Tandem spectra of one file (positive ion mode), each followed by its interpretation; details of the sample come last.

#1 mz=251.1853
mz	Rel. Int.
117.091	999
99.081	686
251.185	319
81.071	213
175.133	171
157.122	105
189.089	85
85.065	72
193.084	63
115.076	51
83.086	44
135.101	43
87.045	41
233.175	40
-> Ion C12H27O5+, likely [M+H]+ of C12H26O5; structure open. Retention time: 4.7 min.
Assigned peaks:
  m/z 81.071 C6H9+ loss of C6H18O5
  m/z 83.086 C6H11+ loss of C6H16O5
  m/z 85.065 C5H9O+ loss of C7H18O4
  m/z 87.045 C4H7O2+ loss of C8H20O3
  m/z 99.081 C6H11O+ loss of C6H16O4
  m/z 115.076 C6H11O2+ loss of C6H16O3
  m/z 117.091 C6H13O2+ loss of C6H14O3
  m/z 135.101 C6H15O3+ loss of C6H12O2
  m/z 157.122 C9H17O2+ loss of C3H10O3
  m/z 175.133 C9H19O3+ loss of C3H8O2
  m/z 233.175 C12H25O4+ loss of H2O
  m/z 251.185 C12H27O5+ precursor

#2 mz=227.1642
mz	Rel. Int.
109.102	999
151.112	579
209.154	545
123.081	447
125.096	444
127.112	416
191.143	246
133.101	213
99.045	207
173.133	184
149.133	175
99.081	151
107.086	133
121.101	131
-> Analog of 7-methylidene-10-oxo-4-propan-2-ylundec-5-enoic acid (C=C(C=CC(CCC(=O)O)C(C)C)CCC(C)=O); mass difference -26.0157, -C2H2. Formula C13H22O3, [M+H]+. The formula is firmer than the structure. Retention time: 4.9 min.
Assigned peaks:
  m/z 99.045 C5H7O2+ loss of C8H16O
  m/z 107.086 C8H11+ loss of C5H12O3
  m/z 109.102 C8H13+ loss of C5H10O3
  m/z 121.101 C9H13+ loss of C4H10O3
  m/z 123.081 C8H11O+ loss of C5H12O2
  m/z 127.112 C8H15O+ loss of C5H8O2
  m/z 133.101 C10H13+ loss of C3H10O3
  m/z 149.133 C11H17+ loss of C2H6O3
  m/z 151.112 C10H15O+ loss of C3H8O2
  m/z 173.133 C13H17+ loss of 3 H2O
  m/z 191.143 C13H19O+ loss of 2 H2O
  m/z 209.154 C13H21O2+ loss of H2O

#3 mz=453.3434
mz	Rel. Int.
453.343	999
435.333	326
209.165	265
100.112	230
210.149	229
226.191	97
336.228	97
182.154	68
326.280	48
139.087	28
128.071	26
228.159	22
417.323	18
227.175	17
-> The ion is C24H45N4O4+. Retention time: 4.7 min.
Assigned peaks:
  m/z 100.112 C6H14N+
  m/z 128.071 C6H10NO2+
  m/z 139.087 C7H11N2O+
  m/z 182.154 C11H20NO+
  m/z 209.165 C12H21N2O+
  m/z 210.149 C12H20NO2+
  m/z 226.191 C12H24N3O+
  m/z 227.175 C12H23N2O2+
  m/z 228.159 C12H22NO3+
  m/z 326.280 C18H36N3O2+ loss of C6H9NO2
  m/z 336.228 C18H30N3O3+ loss of C6H15NO
  m/z 417.323 C24H41N4O2+ loss of 2 H2O
  m/z 435.333 C24H43N4O3+ loss of H2O
  m/z 453.343 C24H45N4O4+ precursor

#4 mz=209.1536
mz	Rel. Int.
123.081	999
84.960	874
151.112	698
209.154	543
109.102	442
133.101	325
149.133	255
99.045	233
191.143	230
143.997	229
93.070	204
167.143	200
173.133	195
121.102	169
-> The ion is C13H21O2+. Possibly an in-source product of scan 2. Retention time: 4.8 min.
Assigned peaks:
  m/z 93.070 C7H9+ loss of C6H12O2
  m/z 99.045 C5H7O2+ loss of C8H14
  m/z 109.102 C8H13+ loss of C5H8O2
  m/z 121.102 C9H13+ loss of C4H8O2
  m/z 123.081 C8H11O+ loss of C5H10O
  m/z 133.101 C10H13+ loss of C3H8O2
  m/z 149.133 C11H17+ loss of C2H4O2
  m/z 151.112 C10H15O+ loss of C3H6O
  m/z 167.143 C11H19O+ loss of C2H2O
  m/z 173.133 C13H17+ loss of 2 H2O
  m/z 191.143 C13H19O+ loss of H2O
  m/z 209.154 C13H21O2+ precursor

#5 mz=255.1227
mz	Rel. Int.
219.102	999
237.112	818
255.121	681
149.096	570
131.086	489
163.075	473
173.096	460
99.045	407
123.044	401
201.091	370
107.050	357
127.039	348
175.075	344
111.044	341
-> Unknown. Retention time: 4.8 min.

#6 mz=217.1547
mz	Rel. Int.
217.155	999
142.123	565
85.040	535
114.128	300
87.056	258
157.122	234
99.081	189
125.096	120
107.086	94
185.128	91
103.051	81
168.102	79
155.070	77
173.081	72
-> Ion C10H21N2O3+, likely [M+H]+ of C10H20N2O3; structure open. Retention time: 4.8 min.
Assigned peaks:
  m/z 85.040 C3H5N2O+ loss of C7H16O2
  m/z 87.056 C3H7N2O+ loss of C7H14O2
  m/z 99.081 C6H11O+ loss of C4H10N2O2
  m/z 103.051 C3H7N2O2+ loss of C7H14O
  m/z 107.086 C8H11+ loss of C2H10N2O3
  m/z 114.128 C7H16N+ loss of C3H5NO3
  m/z 125.096 C8H13O+ loss of C2H8N2O2
  m/z 142.123 C8H16NO+ loss of C2H5NO2
  m/z 157.122 C9H17O2+ loss of CH4N2O
  m/z 168.102 C9H14NO2+ loss of CH7NO
  m/z 185.128 C9H17N2O2+ loss of CH4O
  m/z 217.155 C10H21N2O3+ precursor

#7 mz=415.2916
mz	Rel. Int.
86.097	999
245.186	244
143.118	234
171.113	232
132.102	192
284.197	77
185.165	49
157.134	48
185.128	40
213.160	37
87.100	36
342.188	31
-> Ion C20H39N4O5+, likely [M+H]+ of C20H38N4O5; structure open. Retention time: 4.8 min.
Assigned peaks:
  m/z 86.097 C5H12N+
  m/z 132.102 C6H14NO2+
  m/z 143.118 C7H15N2O+
  m/z 157.134 C8H17N2O+
  m/z 171.113 C8H15N2O2+
  m/z 185.128 C9H17N2O2+
  m/z 185.165 C10H21N2O+
  m/z 245.186 C12H25N2O3+ loss of C8H14N2O2
  m/z 284.197 C14H26N3O3+ loss of C6H13NO2

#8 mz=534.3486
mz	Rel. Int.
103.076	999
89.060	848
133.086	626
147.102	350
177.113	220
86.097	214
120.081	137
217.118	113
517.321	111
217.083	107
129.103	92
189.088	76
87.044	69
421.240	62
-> The ion is C23H52NO12+. Retention time: 4.9 min.
Assigned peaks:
  m/z 87.044 C4H7O2+
  m/z 89.060 C4H9O2+
  m/z 103.076 C5H11O2+
  m/z 133.086 C6H13O3+
  m/z 147.102 C7H15O3+
  m/z 177.113 C8H17O4+
  m/z 517.321 C23H49O12+ loss of NH3

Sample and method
Species: Pseudo-nitzschia australis
Instrument: Q Exactive
Extract: 20% methanol
Method: Q Exactive, positive mode, top5 DDA
Material: cell extract
Project: Pseudonitzschia Cell Extracts 191228
